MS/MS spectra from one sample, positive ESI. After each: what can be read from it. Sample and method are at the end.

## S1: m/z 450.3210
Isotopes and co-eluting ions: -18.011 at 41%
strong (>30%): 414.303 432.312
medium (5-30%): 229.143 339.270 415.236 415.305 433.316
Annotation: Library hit: Glycoursodeoxycholic acid; C26H43NO5; [M+H]+; CC(CCC(=O)NCC(=O)O)C1CCC2C3C(O)CC4CC(O)CCC4(C)C3CCC12C. The spectrum does not separate it from Glycohyodeoxycholic acid (CC(CCC(=O)NCC(=O)O)C1CCC2C3CC(O)C4CC(O)CCC4(C)C3CCC12C). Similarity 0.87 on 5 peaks. It comes off at 3.9 min. Energy setting: 20.
Annotated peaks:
- 432.312 C26H42NO4+ (loss of H2O)
- 414.303 C26H40NO3+ (loss of 2 H2O)
- 339.270 C24H35O+

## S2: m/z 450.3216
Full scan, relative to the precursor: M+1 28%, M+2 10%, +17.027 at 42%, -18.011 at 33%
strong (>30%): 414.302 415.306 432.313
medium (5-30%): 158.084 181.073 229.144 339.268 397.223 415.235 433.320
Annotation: Glycoursodeoxycholic acid, CC(CCC(=O)NCC(=O)O)C1CCC2C3C(O)CC4CC(O)CCC4(C)C3CCC12C or a close isomer (C26H43NO5, [M+H]+). Class: Steroids and steroid derivatives. It comes off at 3.9 min. Energy setting: 20.
Annotated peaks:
- 433.320 C26H43NO4+•
- 432.313 C26H42NO4+ (loss of H2O)
- 414.302 C26H40NO3+ (loss of 2 H2O)
- 339.268 C24H35O+
- 229.144 C12H21O4+
- 181.073 C9H11NO3+•

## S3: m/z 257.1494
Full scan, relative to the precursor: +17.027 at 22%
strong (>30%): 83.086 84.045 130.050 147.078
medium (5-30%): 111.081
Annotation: Ion C12H21N2O4+, likely [M+H]+ of C12H20N2O4; structure open. It comes off at 3.9 min. Energy setting: 20.
Annotated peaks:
- 147.078 C5H11N2O3+
- 130.050 C5H8NO3+
- 111.081 C7H11O+
- 84.045 C4H6NO+
- 83.086 C6H11+

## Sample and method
Species: Homo sapiens
MS platform: Bruker Impact II QqTOF
Preparation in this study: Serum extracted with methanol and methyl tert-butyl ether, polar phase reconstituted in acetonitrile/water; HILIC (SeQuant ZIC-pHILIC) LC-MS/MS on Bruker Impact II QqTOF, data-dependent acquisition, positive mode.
Sample metadata: material: serum; method: HILIC; SeQuant ZIC-pHILIC Column; Bruker Impact II QqTOF; clinical group: decompensated NAFLD-related cirrhosis; chromatography: HILIC; SeQuant ZIC-pHILIC Column
Project: Cirrhosis-related metabolomics study
